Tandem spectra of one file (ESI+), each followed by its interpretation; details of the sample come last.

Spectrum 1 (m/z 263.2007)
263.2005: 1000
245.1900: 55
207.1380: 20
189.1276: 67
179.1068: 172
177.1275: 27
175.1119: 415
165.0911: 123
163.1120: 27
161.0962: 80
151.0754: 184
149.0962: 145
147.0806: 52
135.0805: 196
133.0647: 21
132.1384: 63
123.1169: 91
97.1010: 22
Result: The ion is C17H27O2+. (p = 0.99). tR 19.7 min.
Peak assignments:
97.1010 C7H13+
123.1169 C9H15+
133.0647 C9H9O+
135.0805 C9H11O+
147.0806 C10H11O+
149.0962 C10H13O+
151.0754 C9H11O2+
161.0962 C11H13O+
163.1120 C11H15O+
165.0911 C10H13O2+
175.1119 C12H15O+
177.1275 C12H17O+
179.1068 C11H15O2+
189.1276 C13H17O+
207.1380 C13H19O2+
245.1900 C17H25O+
263.2005 C17H27O2+ (precursor)

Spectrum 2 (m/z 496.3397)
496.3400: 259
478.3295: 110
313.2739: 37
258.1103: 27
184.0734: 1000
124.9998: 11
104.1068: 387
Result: Lipid: LPC 16:0 (C24H50NO7P, [M+H]+). tR 19.8 min.
Peak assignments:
104.1068 C5H14NO+
184.0734 C5H15NO4P+
478.3295 C24H49NO6P+
496.3400 C24H51NO7P+ (precursor)

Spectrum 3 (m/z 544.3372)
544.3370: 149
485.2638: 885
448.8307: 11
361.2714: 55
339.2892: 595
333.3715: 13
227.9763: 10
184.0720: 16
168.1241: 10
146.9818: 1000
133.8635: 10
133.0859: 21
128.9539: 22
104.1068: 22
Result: C26H52NNaO7P+; most likely C26H52NO7P as [M+Na]+. No structure assigned. Class: Glycerophospholipids. (p = 0.99). tR 20.1 min.
Peak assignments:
146.9818 C2H5NaO4P+
339.2892 C21H39O3+
361.2714 C21H38NaO3+
485.2638 C23H43NaO7P+
544.3370 C26H52NNaO7P+ (precursor)

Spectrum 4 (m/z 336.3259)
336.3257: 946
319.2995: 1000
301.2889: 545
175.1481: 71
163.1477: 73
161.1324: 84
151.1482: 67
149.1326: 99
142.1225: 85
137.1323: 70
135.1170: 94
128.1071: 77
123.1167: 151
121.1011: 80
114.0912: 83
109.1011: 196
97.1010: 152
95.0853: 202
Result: The ion is C22H42NO+. (p = 0.99). tR 20.2 min.
Peak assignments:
95.0853 C7H11+
97.1010 C7H13+
109.1011 C8H13+
114.0912 C6H12NO+
121.1011 C9H13+
123.1167 C9H15+
128.1071 C7H14NO+
135.1170 C10H15+
137.1323 C10H17+
142.1225 C8H16NO+
149.1326 C11H17+
151.1482 C11H19+
161.1324 C12H17+
163.1477 C12H19+
175.1481 C13H19+
301.2889 C22H37+
319.2995 C22H39O+
336.3257 C22H42NO+ (precursor)

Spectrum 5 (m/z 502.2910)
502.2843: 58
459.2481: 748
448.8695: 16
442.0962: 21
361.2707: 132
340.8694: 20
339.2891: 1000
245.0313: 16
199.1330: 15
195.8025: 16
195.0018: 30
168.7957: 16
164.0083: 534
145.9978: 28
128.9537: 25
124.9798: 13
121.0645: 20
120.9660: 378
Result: Tentative: LPE 18:1 (C23H46NO7P, [M+Na]+). tR 20.5 min.
Peak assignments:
145.9978 C2H6NNaO3P+
164.0083 C2H8NNaO4P+
339.2891 C21H39O3+
361.2707 C21H38NaO3+
459.2481 C21H41NaO7P+

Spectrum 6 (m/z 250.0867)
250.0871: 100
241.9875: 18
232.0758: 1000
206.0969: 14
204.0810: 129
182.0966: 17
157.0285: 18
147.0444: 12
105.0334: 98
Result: The ion is C16H12NO2+. (p = 1.00). tR 20.5 min.
Peak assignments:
105.0334 C7H5O+
204.0810 C15H10N+
232.0758 C16H10NO+
250.0871 C16H12NO2+ (precursor)

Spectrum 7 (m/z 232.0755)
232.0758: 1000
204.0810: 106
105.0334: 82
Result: The ion is C16H10NO+. (p = 1.00). tR 20.5 min.
Peak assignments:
105.0334 C7H5O+
204.0810 C15H10N+
232.0758 C16H10NO+ (precursor)
Ranked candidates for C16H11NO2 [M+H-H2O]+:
Benzoxiquine, O=C(Oc1cccc2cccnc12)c1ccccc1: 0.14
something else: 0.86

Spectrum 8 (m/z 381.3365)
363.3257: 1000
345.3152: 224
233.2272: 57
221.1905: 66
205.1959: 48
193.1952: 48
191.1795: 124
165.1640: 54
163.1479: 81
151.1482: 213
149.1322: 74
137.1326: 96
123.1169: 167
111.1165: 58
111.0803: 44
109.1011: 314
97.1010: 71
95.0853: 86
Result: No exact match. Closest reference: FA 22:1 ([M+H]+ 339.3258), shifted by +42.0106 (+C2H2O). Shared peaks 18, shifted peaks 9. Formula C24H44O3, [M+H]+. The link is tentative. tR 20.7 min.
Peak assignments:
95.0853 C7H11+
97.1010 C7H13+
109.1011 C8H13+
111.0803 C7H11O+
111.1165 C8H15+
123.1169 C9H15+
137.1326 C10H17+
149.1322 C11H17+
151.1482 C11H19+
163.1479 C12H19+
165.1640 C12H21+
191.1795 C14H23+
205.1959 C15H25+
221.1905 C15H25O+
233.2272 C17H29+
345.3152 C24H41O+
363.3257 C24H43O2+

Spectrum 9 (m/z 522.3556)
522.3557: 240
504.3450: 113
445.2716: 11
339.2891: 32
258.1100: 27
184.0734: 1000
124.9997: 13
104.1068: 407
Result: lysophosphatidylcholine; LPC 18:1; C26H52NO7P; [M+H]+. tR 20.9 min.
Peak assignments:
104.1068 C5H14NO+
184.0734 C5H15NO4P+
504.3450 C26H51NO6P+
522.3557 C26H53NO7P+ (precursor)

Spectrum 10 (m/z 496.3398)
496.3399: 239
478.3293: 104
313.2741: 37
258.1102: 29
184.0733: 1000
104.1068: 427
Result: lysophosphatidylcholine; LPC 16:0; C24H50NO7P; [M+H]+. tR 20.9 min.
Peak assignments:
104.1068 C5H14NO+
184.0733 C5H15NO4P+
478.3293 C24H49NO6P+
496.3399 C24H51NO7P+ (precursor)

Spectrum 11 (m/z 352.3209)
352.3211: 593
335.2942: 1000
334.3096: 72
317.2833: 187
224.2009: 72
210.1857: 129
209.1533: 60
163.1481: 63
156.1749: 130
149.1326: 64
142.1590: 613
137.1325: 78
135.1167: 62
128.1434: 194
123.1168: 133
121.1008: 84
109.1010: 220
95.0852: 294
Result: The ion is C22H42NO2+. (p = 0.95). tR 20.9 min.
Peak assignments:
95.0852 C7H11+
109.1010 C8H13+
121.1008 C9H13+
123.1168 C9H15+
128.1434 C8H18N+
135.1167 C10H15+
137.1325 C10H17+
142.1590 C9H20N+
149.1326 C11H17+
156.1749 C10H22N+
163.1481 C12H19+
209.1533 C13H21O2+
210.1857 C13H24NO+
224.2009 C14H26NO+
317.2833 C22H37O+
334.3096 C22H40NO+
335.2942 C22H39O2+
352.3211 C22H42NO2+ (precursor)

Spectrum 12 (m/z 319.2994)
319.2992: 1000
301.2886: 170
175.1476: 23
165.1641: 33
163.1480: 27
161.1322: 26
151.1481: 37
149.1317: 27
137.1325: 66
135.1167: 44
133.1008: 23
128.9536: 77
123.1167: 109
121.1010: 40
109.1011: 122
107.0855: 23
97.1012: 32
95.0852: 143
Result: The ion is C22H39O+. (p = 1.00). tR 20.9 min.
Peak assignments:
95.0852 C7H11+
97.1012 C7H13+
107.0855 C8H11+
109.1011 C8H13+
121.1010 C9H13+
123.1167 C9H15+
133.1008 C10H13+
135.1167 C10H15+
137.1325 C10H17+
149.1317 C11H17+
151.1481 C11H19+
161.1322 C12H17+
163.1480 C12H19+
165.1641 C12H21+
175.1476 C13H19+
301.2886 C22H37+
319.2992 C22H39O+ (precursor)

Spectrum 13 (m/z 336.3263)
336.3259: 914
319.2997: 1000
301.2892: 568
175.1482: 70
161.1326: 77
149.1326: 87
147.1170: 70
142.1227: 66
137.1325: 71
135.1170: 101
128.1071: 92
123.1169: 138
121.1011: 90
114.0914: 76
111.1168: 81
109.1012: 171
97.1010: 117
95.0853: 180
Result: The ion is C22H42NO+. (p = 0.99). tR 21.2 min.
Peak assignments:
95.0853 C7H11+
97.1010 C7H13+
109.1012 C8H13+
111.1168 C8H15+
114.0914 C6H12NO+
121.1011 C9H13+
123.1169 C9H15+
128.1071 C7H14NO+
135.1170 C10H15+
137.1325 C10H17+
142.1227 C8H16NO+
147.1170 C11H15+
149.1326 C11H17+
161.1326 C12H17+
175.1482 C13H19+
301.2892 C22H37+
319.2997 C22H39O+
336.3259 C22H42NO+ (precursor)

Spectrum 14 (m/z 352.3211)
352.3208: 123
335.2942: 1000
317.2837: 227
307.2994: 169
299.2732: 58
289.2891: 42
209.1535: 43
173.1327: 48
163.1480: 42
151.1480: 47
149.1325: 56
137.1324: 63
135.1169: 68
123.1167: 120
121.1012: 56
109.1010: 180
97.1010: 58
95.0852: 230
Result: The ion is C22H42NO2+. (p = 0.99). tR 21.9 min.
Peak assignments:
95.0852 C7H11+
97.1010 C7H13+
109.1010 C8H13+
121.1012 C9H13+
123.1167 C9H15+
135.1169 C10H15+
137.1324 C10H17+
149.1325 C11H17+
151.1480 C11H19+
163.1480 C12H19+
173.1327 C13H17+
209.1535 C13H21O2+
289.2891 C21H37+
299.2732 C22H35+
307.2994 C21H39O+
317.2837 C22H37O+
335.2942 C22H39O2+
352.3208 C22H42NO2+ (precursor)

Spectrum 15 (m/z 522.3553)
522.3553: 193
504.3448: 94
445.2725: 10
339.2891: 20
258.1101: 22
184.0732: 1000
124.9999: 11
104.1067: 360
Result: Fragments are those of a lysophosphatidylcholine. Mass fits LPC 18:1, C26H52NO7P, as [M+H]+. tR 22.0 min.
Peak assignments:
104.1067 C5H14NO+
184.0732 C5H15NO4P+
504.3448 C26H51NO6P+
522.3553 C26H53NO7P+ (precursor)

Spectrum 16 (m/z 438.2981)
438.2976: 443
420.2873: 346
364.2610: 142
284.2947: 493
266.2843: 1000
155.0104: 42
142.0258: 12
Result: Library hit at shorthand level: LPE O-16:1 | C21H44NO6P | [M+H]+. tR 22.3 min.
Peak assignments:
142.0258 C2H9NO4P+
155.0104 C3H8O5P+
266.2843 C18H36N+
284.2947 C18H38NO+
364.2610 C18H39NO4P+
420.2873 C21H43NO5P+
438.2976 C21H45NO6P+ (precursor)

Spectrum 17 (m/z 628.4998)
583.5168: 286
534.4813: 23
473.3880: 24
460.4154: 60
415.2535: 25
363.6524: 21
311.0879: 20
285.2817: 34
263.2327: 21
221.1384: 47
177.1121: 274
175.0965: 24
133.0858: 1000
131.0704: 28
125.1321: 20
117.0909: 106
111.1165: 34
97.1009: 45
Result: C32H70NO10+; most likely C32H66O10 as [M+NH4]+. No structure assigned. Class: Organooxygen compounds. (p = 0.97). tR 22.6 min.
Peak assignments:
97.1009 C7H13+
117.0909 C6H13O2+
133.0858 C6H13O3+
177.1121 C8H17O4+
221.1384 C10H21O5+
Ranked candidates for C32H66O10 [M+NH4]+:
CCCCCCCCCCCCCCOCCOCCOCCOCCOCCOCCOCCOCCOCCO: 0.50
something else: 0.50

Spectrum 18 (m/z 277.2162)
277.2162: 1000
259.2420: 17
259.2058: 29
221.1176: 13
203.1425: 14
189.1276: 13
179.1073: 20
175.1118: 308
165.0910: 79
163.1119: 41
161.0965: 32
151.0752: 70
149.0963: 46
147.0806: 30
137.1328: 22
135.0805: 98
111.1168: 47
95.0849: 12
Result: The ion is C18H29O2+. (p = 1.00). tR 22.8 min.
Peak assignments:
111.1168 C8H15+
135.0805 C9H11O+
137.1328 C10H17+
147.0806 C10H11O+
149.0963 C10H13O+
151.0752 C9H11O2+
161.0965 C11H13O+
163.1119 C11H15O+
165.0910 C10H13O2+
175.1118 C12H15O+
179.1073 C11H15O2+
189.1276 C13H17O+
203.1425 C14H19O+
259.2058 C18H27O+
277.2162 C18H29O2+ (precursor)

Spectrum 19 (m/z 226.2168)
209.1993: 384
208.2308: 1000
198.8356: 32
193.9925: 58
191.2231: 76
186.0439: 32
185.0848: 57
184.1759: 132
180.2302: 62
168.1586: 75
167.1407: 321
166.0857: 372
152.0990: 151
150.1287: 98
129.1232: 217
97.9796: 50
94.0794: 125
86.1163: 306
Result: No annotation. tR 24.1 min.

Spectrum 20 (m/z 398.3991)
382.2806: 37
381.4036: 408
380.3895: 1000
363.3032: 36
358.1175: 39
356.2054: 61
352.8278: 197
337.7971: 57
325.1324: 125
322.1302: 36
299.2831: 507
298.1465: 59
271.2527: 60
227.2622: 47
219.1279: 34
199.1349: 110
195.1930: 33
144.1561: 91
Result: The ion is C25H52NO2+. (p = 0.95). tR 24.4 min.
Peak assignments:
380.3895 C25H50NO+

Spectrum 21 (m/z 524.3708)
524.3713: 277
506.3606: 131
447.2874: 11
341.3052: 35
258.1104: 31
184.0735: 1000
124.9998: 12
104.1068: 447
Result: Lipid: LPC 18:0 (C26H54NO7P, [M+H]+). tR 25.0 min.
Peak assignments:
104.1068 C5H14NO+
184.0735 C5H15NO4P+
506.3606 C26H53NO6P+
524.3713 C26H55NO7P+ (precursor)

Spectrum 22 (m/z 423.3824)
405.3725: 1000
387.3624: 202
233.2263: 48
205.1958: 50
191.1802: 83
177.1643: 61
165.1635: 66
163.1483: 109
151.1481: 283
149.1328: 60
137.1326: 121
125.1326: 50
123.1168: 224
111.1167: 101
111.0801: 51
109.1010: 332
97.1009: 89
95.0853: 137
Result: The ion is C27H51O3+. (p = 0.93). tR 25.5 min.
Peak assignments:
95.0853 C7H11+
97.1009 C7H13+
109.1010 C8H13+
111.0801 C7H11O+
111.1167 C8H15+
123.1168 C9H15+
125.1326 C9H17+
137.1326 C10H17+
149.1328 C11H17+
151.1481 C11H19+
163.1483 C12H19+
165.1635 C12H21+
177.1643 C13H21+
191.1802 C14H23+
205.1958 C15H25+
233.2263 C17H29+
387.3624 C27H47O+
405.3725 C27H49O2+

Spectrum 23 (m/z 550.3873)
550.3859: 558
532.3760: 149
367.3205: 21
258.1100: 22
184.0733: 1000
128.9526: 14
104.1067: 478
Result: [M+H]+ of LPC 20:1, C28H56NO7P (rule-based lipid annotation). tR 25.6 min.
Peak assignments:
104.1067 C5H14NO+
184.0733 C5H15NO4P+
532.3760 C28H55NO6P+
550.3859 C28H57NO7P+ (precursor)

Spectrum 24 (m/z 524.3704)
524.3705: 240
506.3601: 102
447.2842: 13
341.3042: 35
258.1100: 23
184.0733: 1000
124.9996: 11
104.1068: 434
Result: [M+H]+ of LPC 18:0, C26H54NO7P (rule-based lipid annotation). tR 26.1 min.
Peak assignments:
104.1068 C5H14NO+
184.0733 C5H15NO4P+
506.3601 C26H53NO6P+
524.3705 C26H55NO7P+ (precursor)

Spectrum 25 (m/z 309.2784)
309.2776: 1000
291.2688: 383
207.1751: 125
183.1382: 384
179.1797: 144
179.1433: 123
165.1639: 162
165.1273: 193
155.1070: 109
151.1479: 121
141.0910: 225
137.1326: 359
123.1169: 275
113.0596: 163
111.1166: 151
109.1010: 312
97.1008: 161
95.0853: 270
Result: The ion is C20H37O2+. (p = 1.00). tR 26.2 min.
Peak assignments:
95.0853 C7H11+
97.1008 C7H13+
109.1010 C8H13+
111.1166 C8H15+
113.0596 C6H9O2+
123.1169 C9H15+
137.1326 C10H17+
141.0910 C8H13O2+
151.1479 C11H19+
155.1070 C9H15O2+
165.1273 C11H17O+
165.1639 C12H21+
179.1433 C12H19O+
179.1797 C13H23+
183.1382 C11H19O2+
207.1751 C14H23O+
291.2688 C20H35O+
309.2776 C20H37O2+ (precursor)

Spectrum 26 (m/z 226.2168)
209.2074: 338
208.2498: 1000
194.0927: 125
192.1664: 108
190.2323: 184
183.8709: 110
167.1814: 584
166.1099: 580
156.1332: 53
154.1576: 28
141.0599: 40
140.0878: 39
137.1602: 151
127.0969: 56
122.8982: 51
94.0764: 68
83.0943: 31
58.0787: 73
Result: Unknown. tR 26.4 min.

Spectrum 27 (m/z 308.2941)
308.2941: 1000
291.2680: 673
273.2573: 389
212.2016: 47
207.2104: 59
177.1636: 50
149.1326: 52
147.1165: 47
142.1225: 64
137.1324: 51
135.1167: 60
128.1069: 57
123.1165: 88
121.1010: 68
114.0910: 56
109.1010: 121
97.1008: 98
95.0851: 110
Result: The ion is C20H38NO+. (p = 0.99). tR 26.7 min.
Peak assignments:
95.0851 C7H11+
97.1008 C7H13+
109.1010 C8H13+
114.0910 C6H12NO+
121.1010 C9H13+
123.1165 C9H15+
128.1069 C7H14NO+
135.1167 C10H15+
137.1324 C10H17+
142.1225 C8H16NO+
147.1165 C11H15+
149.1326 C11H17+
177.1636 C13H21+
207.2104 C15H27+
212.2016 C13H26NO+
273.2573 C20H33+
291.2680 C20H35O+
308.2941 C20H38NO+ (precursor)

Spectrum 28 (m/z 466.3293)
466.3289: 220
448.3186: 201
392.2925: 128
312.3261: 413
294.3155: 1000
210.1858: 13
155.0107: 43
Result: C23H49NO6P+; most likely C23H48NO6P as [M+H]+. No structure assigned. (p = 0.98). tR 27.4 min.
Peak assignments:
155.0107 C3H8O5P+
294.3155 C20H40N+
312.3261 C20H42NO+
392.2925 C20H43NO4P+
448.3186 C23H47NO5P+
466.3289 C23H49NO6P+ (precursor)

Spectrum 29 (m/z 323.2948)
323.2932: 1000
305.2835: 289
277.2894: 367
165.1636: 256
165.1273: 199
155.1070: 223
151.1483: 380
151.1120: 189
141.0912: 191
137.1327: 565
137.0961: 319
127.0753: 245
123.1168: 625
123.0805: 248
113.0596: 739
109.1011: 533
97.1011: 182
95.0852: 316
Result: C21H39O2+; most likely C21H38O2 as [M+H]+. No structure assigned. (p = 0.81). tR 27.9 min.
Peak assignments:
95.0852 C7H11+
97.1011 C7H13+
109.1011 C8H13+
113.0596 C6H9O2+
123.0805 C8H11O+
123.1168 C9H15+
127.0753 C7H11O2+
137.0961 C9H13O+
137.1327 C10H17+
141.0912 C8H13O2+
151.1120 C10H15O+
151.1483 C11H19+
155.1070 C9H15O2+
165.1273 C11H17O+
165.1636 C12H21+
277.2894 C20H37+
305.2835 C21H37O+
323.2932 C21H39O2+ (precursor)
Ranked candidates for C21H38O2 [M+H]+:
3-Hexadecyl-5-methylfuran-2(5H)-one, CCCCCCCCCCCCCCCCC1=CC(C)OC1=O: 0.16
something else: 0.84

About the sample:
Species: Homo sapiens
Instrument: LTQ Orbitrap Velos
Study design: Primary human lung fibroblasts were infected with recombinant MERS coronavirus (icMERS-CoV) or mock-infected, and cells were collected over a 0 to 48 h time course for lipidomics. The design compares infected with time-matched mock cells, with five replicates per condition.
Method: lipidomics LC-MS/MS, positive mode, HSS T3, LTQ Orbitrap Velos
Time: 36 h
Treatment: mock infection (no virus)
Material: primary lung fibroblasts
Data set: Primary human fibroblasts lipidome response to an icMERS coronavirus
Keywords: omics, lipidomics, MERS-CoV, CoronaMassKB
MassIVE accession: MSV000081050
